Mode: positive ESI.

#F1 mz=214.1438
mz 57.034 y 97 ann C3H5O+ (C8H15NO2 lost), mz 67.055 y 105 ann C5H7+ (C6H13NO3 lost), mz 69.070 y 63 ann C5H9+ (C6H11NO3 lost), mz 70.065 y 89 ann C4H8N+ (C7H12O3 lost), mz 81.070 y 70 ann C6H9+ (C5H11NO3 lost), mz 84.045 y 122 ann C4H6NO+ (C7H14O2 lost), mz 93.070 y 62 ann C7H9+ (C4H11NO3 lost), mz 95.086 y 902 ann C7H11+ (C4H9NO3 lost), mz 97.065 y 109 ann C6H9O+ (C5H11NO2 lost), mz 103.039 y 99 ann C4H7O3+ (C7H13N lost), mz 107.086 y 61 ann C8H11+ (C3H9NO3 lost), mz 109.101 y 57 ann C8H13+ (C3H7NO3 lost), mz 154.123 y 131 ann C9H16NO+ (C2H4O2 lost), mz 159.102 y 111 ann C8H15O3+ (C3H5N lost), mz 168.138 y 783 ann C10H18NO+ (CH2O2 lost), mz 186.149 y 59 ann C10H20NO2+ (CO lost), mz 196.133 y 384 ann C11H18NO2+ (H2O lost), mz 214.144 y 999 ann C11H20NO3+ (precursor)
Result: Composition C11H20NO3+; not identified further. May be an in-source fragment. RT = 115 s

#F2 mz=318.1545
mz 55.055 y 58 ann C4H7+, mz 83.086 y 69 ann C6H11+, mz 84.045 y 999 ann C4H6NO+, mz 86.096 y 60 ann C5H12N+, mz 97.101 y 212 ann C7H13+, mz 102.055 y 602 ann C4H8NO2+, mz 107.086 y 79 ann C8H11+, mz 125.096 y 272 ann C8H13O+ (C6H11NO6 lost), mz 130.050 y 880 ann C5H8NO3+ (C9H16O4 lost), mz 148.061 y 456 ann C5H10NO4+ (C9H14O3 lost), mz 153.091 y 67 ann C9H13O2+ (C5H11NO5 lost), mz 170.118 y 182 ann C9H16NO2+ (C5H8O5 lost), mz 183.102 y 77 ann C10H15O3+ (C4H9NO4 lost), mz 189.112 y 280 ann C9H17O4+ (C5H7NO3 lost), mz 254.139 y 150 ann C13H20NO4+ (CH2O2 + H2O lost), mz 265.143 y 77, mz 272.149 y 121 ann C13H22NO5+ (CH2O2 lost), mz 300.143 y 117 ann C14H22NO6+ (H2O lost)
Result: C14H24NO7+; most likely C14H23NO7 as [M+H]+. No structure assigned. Likely class: Carboxylic acids and derivatives. RT = 122 s.
Ranked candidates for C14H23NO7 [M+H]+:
0.22 O=C(O)CCCCCCCC(=O)NC(CCC(=O)O)C(=O)O (in silico)
0.78 something else

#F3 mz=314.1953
mz 70.065 y 34, mz 72.081 y 24, mz 86.097 y 23, mz 100.076 y 115 ann C5H10NO+, mz 116.071 y 21, mz 128.071 y 999 ann C6H10NO2+ (C10H18O3 lost), mz 129.074 y 23, mz 130.086 y 22, mz 268.190 y 28, mz 314.196 y 106 ann C16H28NO5+ (precursor)
Result: Composition C16H28NO5+; not identified further. RT = 118 s

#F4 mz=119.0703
mz 59.050 y 999 ann C3H7O+ (C2H4O2 lost), mz 60.053 y 20, mz 69.034 y 47 ann C4H5O+ (CH6O2 lost), mz 72.081 y 61, mz 87.044 y 240 ann C4H7O2+ (CH4O lost), mz 101.060 y 78 ann C5H9O2+ (H2O lost)
Result: Composition C5H11O3+; not identified further. RT = 124 s

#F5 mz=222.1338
mz 59.050 y 640 ann C3H7O+ (C6H13NO4 lost), mz 69.034 y 137 ann C4H5O+ (C5H15NO4 lost), mz 86.060 y 23, mz 87.044 y 617 ann C4H7O2+ (C5H13NO3 lost), mz 95.049 y 24, mz 101.060 y 945 ann C5H9O2+ (C4H11NO3 lost), mz 102.063 y 22, mz 105.055 y 79 ann C4H9O3+ (C5H11NO2 lost), mz 119.070 y 999 ann C5H11O3+ (C4H9NO2 lost), mz 120.074 y 24, mz 155.070 y 27, mz 173.081 y 32, mz 175.028 y 22, mz 205.107 y 32
Result: C9H20NO5+; most likely C9H16O5 as [M+NH4]+. No structure assigned. RT = 124 s.
Ranked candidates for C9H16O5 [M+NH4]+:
0.15 [(2R)-4-methoxy-4-oxobutan-2-yl] (3R)-3-hydroxybutanoate, COC(=O)CC(C)OC(=O)CC(C)O (in silico)
0.85 something else

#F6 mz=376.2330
mz 58.066 y 75 ann C3H8N+, mz 86.097 y 271 ann C5H12N+, mz 87.100 y 90, mz 95.086 y 125 ann C7H11+, mz 116.071 y 99 ann C5H10NO2+, mz 128.071 y 45 ann C6H10NO2+, mz 132.102 y 106 ann C6H14NO2+, mz 133.105 y 51, mz 144.102 y 83 ann C7H14NO2+, mz 170.118 y 70 ann C9H16NO2+, mz 236.149 y 535 ann C10H22NO5+ (C8H12O2 lost), mz 238.180 y 130 ann C14H24NO2+ (C4H10O5 lost), mz 256.190 y 123 ann C14H26NO3+ (C4H8O4 lost), mz 261.144 y 40, mz 262.147 y 69, mz 330.227 y 432 ann C17H32NO5+ (CH2O2 lost), mz 358.223 y 275 ann C18H32NO6+ (H2O lost), mz 376.234 y 999 ann C18H34NO7+ (precursor)
Result: Best ion formula, uncertain: C18H34NO7+. RT = 114 s

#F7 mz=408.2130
mz 69.070 y 84 ann C5H9+, mz 70.066 y 80 ann C4H8N+, mz 72.081 y 86 ann C4H10N+, mz 84.045 y 83 ann C4H6NO+, mz 86.097 y 999 ann C5H12N+, mz 97.065 y 81 ann C6H9O+, mz 116.071 y 118 ann C5H10NO2+, mz 120.081 y 767 ann C8H10N+, mz 136.062 y 585, mz 137.046 y 234, mz 151.039 y 89 ann C8H7O3+, mz 152.057 y 112, mz 166.086 y 947 ann C9H12NO2+, mz 186.092 y 91 ann C12H12NO+, mz 232.097 y 91 ann C13H14NO3+ (C7H16N2O3 lost), mz 236.150 y 165 ann C10H22NO5+ (C10H8N2O lost), mz 295.128 y 643 ann C14H19N2O5+ (C6H11NO lost), mz 408.215 y 409 ann C20H30N3O6+ (precursor)
Result: C20H30N3O6+; most likely C20H29N3O6 as [M+H]+. No structure assigned. Likely class: Carboxylic acids and derivatives. RT = 120 s.
Ranked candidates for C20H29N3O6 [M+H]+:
0.20 CCC(C)C(N)C(=O)NC(CCC(=O)NC(Cc1ccccc1)C(=O)O)C(=O)O (in silico)
0.80 something else

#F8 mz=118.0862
mz 55.055 y 36, mz 58.066 y 44 ann C3H8N+ (C2H4O2 lost), mz 59.050 y 999 ann C3H7O+ (C2H5NO lost), mz 59.073 y 55, mz 69.034 y 45 ann C4H5O+ (CH7NO lost), mz 72.081 y 275 ann C4H10N+ (CH2O2 lost), mz 87.044 y 233 ann C4H7O2+ (CH5N lost), mz 101.060 y 105 ann C5H9O2+ (NH3 lost), mz 118.086 y 713 ann C5H12NO2+ (precursor)
Result: Composition C5H12NO2+; not identified further. RT = 123 s

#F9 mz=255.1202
mz 67.055 y 82 ann C5H7+ (C6H13NaO5 lost), mz 71.049 y 64 ann C4H7O+ (C7H13NaO4 lost), mz 79.054 y 77 ann C6H7+ (C5H13NaO5 lost), mz 81.070 y 114 ann C6H9+ (C5H11NaO5 lost), mz 93.070 y 110 ann C7H9+ (C4H11NaO5 lost), mz 95.086 y 155 ann C7H11+ (C4H9NaO5 lost), mz 97.065 y 64 ann C6H9O+ (C5H11NaO4 lost), mz 107.085 y 92 ann C8H11+ (C3H9NaO5 lost), mz 109.065 y 74 ann C7H9O+ (C4H11NaO4 lost), mz 119.086 y 89 ann C9H11+ (C2H9NaO5 lost), mz 121.065 y 72 ann C8H9O+ (C3H11NaO4 lost), mz 121.101 y 80, mz 135.081 y 117 ann C9H11O+ (C2H9NaO4 lost), mz 173.132 y 97, mz 201.127 y 79, mz 219.138 y 143, mz 237.147 y 107, mz 255.120 y 999 ann C11H20NaO5+ (precursor)
Result: C11H20NaO5+; most likely C11H20O5 as [M+Na]+. No structure assigned. This ion alone may not settle the call. RT = 138 s

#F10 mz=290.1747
mz 74.060 y 76 ann C3H8NO+, mz 86.060 y 89 ann C4H8NO+, mz 93.070 y 109 ann C7H9+ (C10H15NO3 lost), mz 102.055 y 130 ann C4H8NO2+ (C13H16O lost), mz 116.071 y 39 ann C5H10NO2+ (C12H14O lost), mz 120.066 y 106 ann C4H10NO3+ (C13H14 lost), mz 124.112 y 424 ann C8H14N+ (C9H10O3 lost), mz 125.096 y 39 ann C8H13O+ (C9H11NO2 lost), mz 146.081 y 54 ann C6H12NO3+ (C11H12 lost), mz 151.112 y 53 ann C10H15O+ (C7H9NO2 lost), mz 153.091 y 32 ann C9H13O2+ (C8H11NO lost), mz 198.149 y 33 ann C11H20NO2+ (C6H4O lost), mz 208.134 y 43 ann C12H18NO2+ (C5H6O lost), mz 209.154 y 34 ann C13H21O2+ (C4H3NO lost), mz 226.144 y 55 ann C12H20NO3+ (C5H4 lost), mz 272.149 y 51, mz 272.185 y 103, mz 290.174 y 999 ann C17H24NO3+ (precursor)
Result: Composition C17H24NO3+; not identified further. RT = 113 s

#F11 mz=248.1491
mz 95.086 y 59 ann C7H11+ (C4H11NO5 lost), mz 107.086 y 24 ann C8H11+ (C3H11NO5 lost), mz 111.044 y 31 ann C6H7O2+ (C5H15NO3 lost), mz 121.101 y 41, mz 133.101 y 31 ann C10H13+ (CH9NO5 lost), mz 139.112 y 61 ann C9H15O+ (C2H7NO4 lost), mz 149.096 y 79 ann C10H13O+ (CH9NO4 lost), mz 167.107 y 999 ann C10H15O2+ (CH7NO3 lost), mz 168.110 y 47, mz 177.091 y 85 ann C11H13O2+ (H9NO3 lost), mz 195.102 y 417 ann C11H15O3+ (2 H2O + NH3 lost), mz 203.074 y 23, mz 213.112 y 408 ann C11H17O4+ (H2O + NH3 lost)
Result: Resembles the [M+NH4]+ spectrum of 4-Oxododecanedioic acid (O=C(O)CCCCCCCC(=O)CCC(=O)O, m/z 262.1649); the precursor differs by -CH2. (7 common, 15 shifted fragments) That gives C11H18O5 ([M+NH4]+). The link is tentative. RT = 134 s

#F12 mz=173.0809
mz 55.055 y 62 ann C4H7+ (C4H6O4 lost), mz 67.055 y 58 ann C5H7+ (C3H6O4 lost), mz 69.034 y 999 ann C4H5O+ (C4H8O3 lost), mz 71.086 y 30, mz 81.070 y 32, mz 83.049 y 73 ann C5H7O+ (C3H6O3 lost), mz 87.044 y 230 ann C4H7O2+ (C4H6O2 lost), mz 95.086 y 42 ann C7H11+ (CH2O4 lost), mz 101.060 y 80 ann C5H9O2+ (C3H4O2 lost), mz 109.101 y 61, mz 111.044 y 134 ann C6H7O2+ (C2H6O2 lost), mz 114.091 y 32, mz 122.019 y 89, mz 129.055 y 73 ann C6H9O3+ (C2H4O lost), mz 132.004 y 32, mz 150.014 y 159, mz 155.070 y 139 ann C8H11O3+ (H2O lost), mz 173.081 y 286 ann C8H13O4+ (precursor)
Result: Composition C8H13O4+; not identified further. RT = 124 s

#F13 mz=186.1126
mz 71.049 y 44 ann C4H7O+ (C5H9NO2 lost), mz 80.050 y 69 ann C5H6N+ (C4H10O3 lost), mz 81.070 y 51 ann C6H9+ (C3H7NO3 lost), mz 84.045 y 74 ann C4H6NO+ (C5H10O2 lost), mz 84.081 y 127 ann C5H10N+ (C4H6O3 lost), mz 85.065 y 42 ann C5H9O+ (C4H7NO2 lost), mz 86.097 y 76 ann C5H12N+ (C4H4O3 lost), mz 93.070 y 52 ann C7H9+ (C2H7NO3 lost), mz 95.086 y 57 ann C7H11+ (C2H5NO3 lost), mz 98.060 y 38, mz 107.086 y 51 ann C8H11+ (CH5NO3 lost), mz 109.101 y 53 ann C8H13+ (CH3NO3 lost), mz 112.112 y 62 ann C7H14N+ (C2H2O3 lost), mz 121.101 y 70, mz 122.096 y 165 ann C8H12N+ (CH2O2 + H2O lost), mz 140.107 y 999 ann C8H14NO+ (CH2O2 lost), mz 140.143 y 211, mz 186.113 y 472 ann C9H16NO3+ (precursor)
Result: Composition C9H16NO3+; not identified further. RT = 119 s

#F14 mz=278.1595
mz 67.055 y 100 ann C5H7+, mz 86.060 y 562, mz 107.086 y 106 ann C8H11+ (C4H13NO6 lost), mz 109.101 y 103 ann C8H13+ (C4H11NO6 lost), mz 125.096 y 120 ann C8H13O+ (C4H11NO5 lost), mz 133.101 y 166 ann C10H13+ (C2H11NO6 lost), mz 153.091 y 146 ann C9H13O2+ (C3H11NO4 lost), mz 161.096 y 185 ann C11H13O+ (CH11NO5 lost), mz 165.091 y 123 ann C10H13O2+ (C2H11NO4 lost), mz 171.102 y 101 ann C9H15O3+ (C3H9NO3 lost), mz 179.107 y 175 ann C11H15O2+ (CH9NO4 lost), mz 189.091 y 101 ann C12H13O2+ (H11NO4 lost), mz 189.112 y 104 ann C9H17O4+ (C3H7NO2 lost), mz 197.117 y 999 ann C11H17O3+ (CH7NO3 lost), mz 207.102 y 103 ann C12H15O3+ (H9NO3 lost), mz 215.128 y 673 ann C11H19O4+ (CH5NO2 lost), mz 225.112 y 323 ann C12H17O4+ (2 H2O + NH3 lost), mz 243.123 y 201 ann C12H19O5+ (H2O + NH3 lost)
Result: Composition C12H24NO6+; not identified further. RT = 133 s

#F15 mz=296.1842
mz 59.050 y 60 ann C3H7O+, mz 87.044 y 46 ann C4H7O2+, mz 93.070 y 35, mz 95.086 y 32, mz 107.086 y 36, mz 109.065 y 31, mz 110.097 y 37, mz 133.065 y 34, mz 139.050 y 39, mz 179.118 y 44, mz 211.144 y 88, mz 234.185 y 75 ann C15H24NO+ (CH2O3 lost), mz 250.180 y 212 ann C15H24NO2+ (CH2O2 lost), mz 251.184 y 37, mz 260.163 y 41 ann C16H22NO2+ (2 H2O lost), mz 278.175 y 999 ann C16H24NO3+ (H2O lost), mz 279.178 y 87, mz 296.185 y 311 ann C16H26NO4+ (precursor)
Result: Composition C16H26NO4+; not identified further. RT = 130 s.
Ranked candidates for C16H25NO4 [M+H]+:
0.08 CC(C)C1C(O)OC(=O)C1C1CCC2CN(C)C(=O)C21C
0.06 CCCCCCCC1C(C(=O)O)=C(C)NC(C)=C1C(=O)O
0.86 something else

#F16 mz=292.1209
mz 71.086 y 148 ann C5H11+, mz 76.022 y 126 ann C2H6NS+, mz 93.070 y 84 ann C7H9+ (C5H13NO5S lost), mz 99.044 y 139 ann C5H7O2+ (C7H15NO3S lost), mz 99.080 y 364 ann C6H11O+ (C6H11NO4S lost), mz 107.086 y 251 ann C8H11+ (C4H11NO5S lost), mz 117.070 y 75 ann C9H9+ (C3H13NO5S lost), mz 122.027 y 999 ann C3H8NO2S+ (C9H14O3 lost), mz 125.096 y 75 ann C8H13O+ (C4H9NO4S lost), mz 132.011 y 142 ann C4H6NO2S+ (C8H16O3 lost), mz 135.080 y 300 ann C9H11O+ (C3H11NO4S lost), mz 136.062 y 762, mz 153.091 y 292 ann C9H13O2+ (C3H9NO3S lost), mz 171.102 y 382 ann C9H15O3+ (C3H7NO2S lost), mz 203.074 y 501 ann C9H15O3S+ (C3H7NO2 lost), mz 228.105 y 96 ann C11H18NO2S+ (CH2O2 + H2O lost), mz 274.111 y 201 ann C12H20NO4S+ (H2O lost), mz 292.124 y 163 ann C12H22NO5S+ (precursor)
Result: C12H22NO5S+; most likely C12H21NO5S as [M+H]+. No structure assigned. Likely class: Carboxylic acids and derivatives. RT = 127 s

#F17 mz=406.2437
mz 58.066 y 55 ann C3H8N+, mz 59.073 y 21, mz 60.081 y 24, mz 125.096 y 27, mz 144.102 y 101 ann C7H14NO2+, mz 162.113 y 45 ann C7H16NO3+, mz 236.149 y 999 ann C10H22NO5+ (C9H14O3 lost), mz 237.153 y 48, mz 388.233 y 345 ann C19H34NO7+ (H2O lost), mz 389.237 y 34, mz 406.244 y 689 ann C19H36NO8+ (precursor)
Result: C19H36NO8+; most likely C19H35NO8 as [M+H]+. No structure assigned. Likely class: Fatty Acyls. RT = 122 s

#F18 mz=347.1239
mz 138.055 y 140 ann C7H8NO2+, mz 164.071 y 108 ann C9H10NO2+ (C8H9NO4 lost), mz 166.050 y 145 ann C8H8NO3+ (C9H11NO3 lost), mz 182.081 y 128 ann C9H12NO3+ (C8H7NO3 lost), mz 208.061 y 95 ann C10H10NO4+ (C7H9NO2 lost), mz 226.087 y 190 ann C14H12NO2+ (C3H7NO4 lost), mz 240.102 y 84 ann C15H14NO2+ (C2H5NO4 lost), mz 241.097 y 238 ann C14H13N2O2+ (C3H6O4 lost), mz 268.097 y 146 ann C16H14NO3+ (CH5NO3 lost), mz 269.092 y 125 ann C15H13N2O3+ (C2H6O3 lost), mz 283.107 y 79 ann C16H15N2O3+ (CH2O2 + H2O lost), mz 284.091 y 183 ann C16H14NO4+ (CH5NO2 lost), mz 286.107 y 74 ann C16H16NO4+ (CH3NO2 lost), mz 287.102 y 261 ann C15H15N2O4+ (C2H4O2 lost), mz 301.118 y 229 ann C16H17N2O4+ (CH2O2 lost), mz 311.102 y 86 ann C17H15N2O4+ (2 H2O lost), mz 319.128 y 84 ann C16H19N2O5+ (CO lost), mz 347.124 y 999 ann C17H19N2O6+ (precursor)
Result: C17H19N2O6+; most likely C17H18N2O6 as [M+H]+. No structure assigned. RT = 109 s

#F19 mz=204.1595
mz 59.050 y 999 ann C3H7O+ (C7H15NO2 lost), mz 67.055 y 37, mz 69.034 y 151 ann C4H5O+ (C6H17NO2 lost), mz 87.044 y 816 ann C4H7O2+ (C6H15NO lost), mz 88.039 y 121 ann C3H6NO2+ (C7H16O lost), mz 101.060 y 710 ann C5H9O2+ (C5H13NO lost), mz 105.055 y 47 ann C4H9O3+ (C6H13N lost), mz 107.086 y 21, mz 109.101 y 126 ann C8H13+ (C2H9NO3 lost), mz 119.070 y 366 ann C5H11O3+ (C5H11N lost), mz 126.128 y 224 ann C8H16N+ (C2H6O3 lost), mz 133.101 y 50 ann C10H13+ (H9NO3 lost), mz 140.143 y 30, mz 144.138 y 304 ann C8H18NO+ (C2H4O2 lost), mz 151.112 y 27, mz 168.139 y 24, mz 186.149 y 155 ann C10H20NO2+ (H2O lost), mz 204.160 y 70 ann C10H22NO3+ (precursor)
Result: Best ion formula, uncertain: C10H22NO3+. RT = 123 s

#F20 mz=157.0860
mz 55.018 y 63 ann C3H3O+ (C5H10O2 lost), mz 55.055 y 595 ann C4H7+ (C4H6O3 lost), mz 67.055 y 28, mz 69.070 y 376 ann C5H9+ (C3H4O3 lost), mz 83.086 y 999 ann C6H11+ (C2H2O3 lost), mz 84.089 y 41, mz 87.081 y 41 ann C5H11O+ (C3H2O2 lost), mz 93.070 y 49 ann C7H9+ (CH2O2 + H2O lost), mz 111.080 y 66 ann C7H11O+ (CH2O2 lost)
Result: Composition C8H13O3+; not identified further. RT = 120 s

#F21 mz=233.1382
mz 67.055 y 95 ann C5H7+ (C6H14O5 lost), mz 81.070 y 75 ann C6H9+ (C5H12O5 lost), mz 86.060 y 191, mz 91.054 y 167 ann C7H7+ (C4H14O5 lost), mz 93.070 y 71 ann C7H9+ (C4H12O5 lost), mz 105.070 y 84 ann C8H9+ (C3H12O5 lost), mz 107.086 y 153 ann C8H11+ (C3H10O5 lost), mz 109.101 y 290 ann C8H13+ (C3H8O5 lost), mz 123.117 y 59 ann C9H15+ (C2H6O5 lost), mz 133.101 y 999 ann C10H13+ (CH8O5 lost), mz 134.104 y 46, mz 143.086 y 44 ann C11H11+ (H10O5 lost), mz 151.112 y 724 ann C10H15O+ (CH6O4 lost), mz 161.096 y 198 ann C11H13O+ (H8O4 lost), mz 169.122 y 138 ann C10H17O2+ (CH2O2 + H2O lost), mz 179.107 y 272 ann C11H15O2+ (3 H2O lost), mz 197.117 y 109 ann C11H17O3+ (2 H2O lost), mz 215.128 y 414 ann C11H19O4+ (H2O lost)
Result: C11H21O5+; most likely C11H20O5 as [M+H]+. No structure assigned. RT = 137 s.
Ranked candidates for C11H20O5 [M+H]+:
0.45 3-hydroxyundecanedioic acid, O=C(O)CCCCCCCC(O)CC(=O)O
0.55 something else

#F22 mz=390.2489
mz 58.066 y 62 ann C3H8N+, mz 60.081 y 27, mz 67.055 y 34, mz 86.097 y 45 ann C5H12N+, mz 109.101 y 50 ann C8H13+, mz 144.102 y 100 ann C7H14NO2+, mz 149.023 y 71 ann C8H5O3+, mz 162.113 y 40, mz 184.133 y 50 ann C10H18NO2+, mz 236.149 y 999 ann C10H22NO5+ (C9H14O2 lost), mz 237.153 y 48, mz 252.196 y 145 ann C15H26NO2+ (C4H10O5 lost), mz 270.206 y 107 ann C15H28NO3+ (C4H8O4 lost), mz 344.243 y 321 ann C18H34NO5+ (CH2O2 lost), mz 345.247 y 29, mz 372.238 y 289 ann C19H34NO6+ (H2O lost), mz 373.244 y 29, mz 390.250 y 808 ann C19H36NO7+ (precursor)
Result: Best ion formula, uncertain: C19H36NO7+. RT = 127 s

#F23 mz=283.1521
mz 89.060 y 76 ann C4H9O2+ (C11H14O3 lost), mz 93.070 y 47 ann C7H9+ (C8H14O5 lost), mz 95.049 y 61 ann C6H7O+ (C9H16O4 lost), mz 95.086 y 56 ann C7H11+ (C8H12O5 lost), mz 99.044 y 232 ann C5H7O2+ (C10H16O3 lost), mz 109.065 y 100 ann C7H9O+ (C8H14O4 lost), mz 119.085 y 48 ann C9H11+ (C6H12O5 lost), mz 123.080 y 89 ann C8H11O+ (C7H12O4 lost), mz 127.076 y 48 ann C7H11O2+ (C8H12O3 lost), mz 137.096 y 53 ann C9H13O+ (C6H10O4 lost), mz 143.081 y 51, mz 165.091 y 115 ann C10H13O2+ (C5H10O3 lost), mz 183.102 y 336 ann C10H15O3+ (C5H8O2 lost), mz 184.133 y 79, mz 205.122 y 73 ann C13H17O2+ (C2H6O3 lost), mz 247.130 y 88, mz 265.143 y 380 ann C15H21O4+ (H2O lost), mz 283.153 y 999 ann C15H23O5+ (precursor)
Result: Composition C15H23O5+; not identified further. This ion alone may not settle the call. RT = 111 s

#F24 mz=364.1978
mz 81.034 y 38, mz 136.062 y 999 ann C5H6N5+, mz 137.046 y 312 ann C5H5N4O+, mz 152.057 y 31, mz 193.122 y 45 ann C12H17O2+ (C5H9N5O2 lost), mz 211.133 y 55 ann C12H19O3+ (C5H7N5O lost), mz 346.188 y 32, mz 347.172 y 32, mz 364.199 y 435 ann C17H26N5O4+ (precursor)
Result: Best ion formula, uncertain: C17H26N5O4+. RT = 133 s

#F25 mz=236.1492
mz 67.055 y 114 ann C5H7+ (C5H15NO5 lost), mz 69.070 y 80 ann C5H9+ (C5H13NO5 lost), mz 81.070 y 73 ann C6H9+ (C4H13NO5 lost), mz 93.070 y 94 ann C7H9+ (C3H13NO5 lost), mz 95.049 y 58 ann C6H7O+ (C4H15NO4 lost), mz 105.070 y 117 ann C8H9+ (C2H13NO5 lost), mz 107.086 y 62 ann C8H11+ (C2H11NO5 lost), mz 109.065 y 76 ann C7H9O+ (C3H13NO4 lost), mz 109.101 y 268 ann C8H13+ (C2H9NO5 lost), mz 119.086 y 73 ann C9H11+ (CH11NO5 lost), mz 125.096 y 78 ann C8H13O+ (C2H9NO4 lost), mz 135.080 y 74 ann C9H11O+ (CH11NO4 lost), mz 136.112 y 147, mz 155.107 y 356 ann C9H15O2+ (CH7NO3 lost), mz 173.117 y 999 ann C9H17O3+ (CH5NO2 lost), mz 190.159 y 219, mz 201.112 y 80 ann C10H17O4+ (H2O + NH3 lost), mz 218.154 y 166
Result: C10H22NO5+; most likely C10H18O5 as [M+NH4]+. No structure assigned. RT = 129 s.
Ranked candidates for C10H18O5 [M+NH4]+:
0.32 2-Hydroxydecanedioic acid, O=C(O)CCCCCCCC(O)C(=O)O
0.68 something else

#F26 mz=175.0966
mz 55.018 y 23, mz 55.055 y 199 ann C4H7+ (C4H8O4 lost), mz 69.070 y 161 ann C5H9+ (C3H6O4 lost), mz 71.086 y 54 ann C5H11+ (C3H4O4 lost), mz 83.086 y 999 ann C6H11+ (C2H4O4 lost), mz 84.089 y 34, mz 87.081 y 25, mz 93.070 y 23, mz 111.081 y 379 ann C7H11O+ (CH2O2 + H2O lost), mz 114.128 y 26, mz 129.091 y 84 ann C7H13O2+ (CH2O2 lost), mz 139.075 y 45 ann C8H11O2+ (2 H2O lost), mz 157.086 y 110 ann C8H13O3+ (H2O lost), mz 175.097 y 256 ann C8H15O4+ (precursor)
Result: Composition C8H15O4+; not identified further. Likely class: Fatty Acyls. RT = 120 s

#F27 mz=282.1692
mz 81.070 y 60 ann C6H9+, mz 93.070 y 67 ann C7H9+ (C8H15NO4 lost), mz 95.086 y 78 ann C7H11+ (C8H13NO4 lost), mz 99.044 y 77 ann C5H7O2+ (C10H17NO2 lost), mz 107.086 y 67 ann C8H11+ (C7H13NO4 lost), mz 109.101 y 77 ann C8H13+ (C7H11NO4 lost), mz 119.085 y 58 ann C9H11+ (C6H13NO4 lost), mz 140.071 y 98 ann C7H10NO2+ (C8H14O2 lost), mz 190.159 y 56 ann C13H20N+ (C2H4O4 lost), mz 208.170 y 344 ann C13H22NO+ (C2H2O3 lost), mz 218.154 y 225 ann C14H20NO+ (CH2O2 + H2O lost), mz 228.138 y 63 ann C15H18NO+ (3 H2O lost), mz 236.165 y 813 ann C14H22NO2+ (CH2O2 lost), mz 241.075 y 57, mz 246.149 y 149 ann C15H20NO2+ (2 H2O lost), mz 259.085 y 138, mz 264.159 y 999 ann C15H22NO3+ (H2O lost), mz 282.169 y 196 ann C15H24NO4+ (precursor)
Result: Composition C15H24NO4+; not identified further. RT = 131 s

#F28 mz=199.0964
mz 55.018 y 169 ann C3H3O+ (C7H12O3 lost), mz 67.055 y 131 ann C5H7+ (C5H8O4 lost), mz 71.049 y 121 ann C4H7O+ (C6H8O3 lost), mz 79.054 y 159 ann C6H7+ (C4H8O4 lost), mz 81.070 y 137 ann C6H9+ (C4H6O4 lost), mz 85.029 y 174 ann C4H5O2+ (C6H10O2 lost), mz 93.070 y 309 ann C7H9+ (C3H6O4 lost), mz 97.065 y 113 ann C6H9O+ (C4H6O3 lost), mz 107.086 y 264 ann C8H11+ (C2H4O4 lost), mz 121.101 y 246, mz 125.096 y 790 ann C8H13O+ (C2H2O3 lost), mz 135.080 y 203 ann C9H11O+ (CH2O2 + H2O lost), mz 135.117 y 174, mz 139.075 y 97 ann C8H11O2+ (C2H4O2 lost), mz 153.091 y 999 ann C9H13O2+ (CH2O2 lost), mz 155.070 y 156 ann C8H11O3+ (C2H4O lost), mz 163.112 y 116, mz 181.086 y 109 ann C10H13O3+ (H2O lost)
Result: Composition C10H15O4+; not identified further. RT = 115 s

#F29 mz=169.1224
mz 55.055 y 180 ann C4H7+ (C6H10O2 lost), mz 58.066 y 119, mz 67.055 y 601 ann C5H7+ (C5H10O2 lost), mz 71.049 y 335 ann C4H7O+ (C6H10O lost), mz 72.081 y 634, mz 79.054 y 106 ann C6H7+ (C4H10O2 lost), mz 81.070 y 999 ann C6H9+ (C4H8O2 lost), mz 85.065 y 345 ann C5H9O+ (C5H8O lost), mz 91.054 y 142 ann C7H7+ (C3H10O2 lost), mz 95.086 y 104 ann C7H11+ (C3H6O2 lost), mz 105.070 y 146 ann C8H9+ (C2H8O2 lost), mz 107.086 y 154 ann C8H11+ (C2H6O2 lost), mz 109.065 y 95 ann C7H9O+ (C3H8O lost), mz 109.101 y 271 ann C8H13+ (C2H4O2 lost), mz 123.117 y 103 ann C9H15+ (CH2O2 lost), mz 133.101 y 232 ann C10H13+ (2 H2O lost), mz 142.123 y 96, mz 151.112 y 144 ann C10H15O+ (H2O lost)
Result: Composition C10H17O2+; not identified further. RT = 126 s

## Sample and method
Source given for the study: environmental samples
Instrument: Q Exactive
Preparation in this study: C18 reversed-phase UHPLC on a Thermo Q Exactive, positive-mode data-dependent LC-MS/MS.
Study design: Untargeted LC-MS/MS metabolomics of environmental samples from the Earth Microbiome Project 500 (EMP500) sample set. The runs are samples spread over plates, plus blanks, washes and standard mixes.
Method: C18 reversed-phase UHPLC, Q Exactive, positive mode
Dataset: EMP 500 Metabolomics
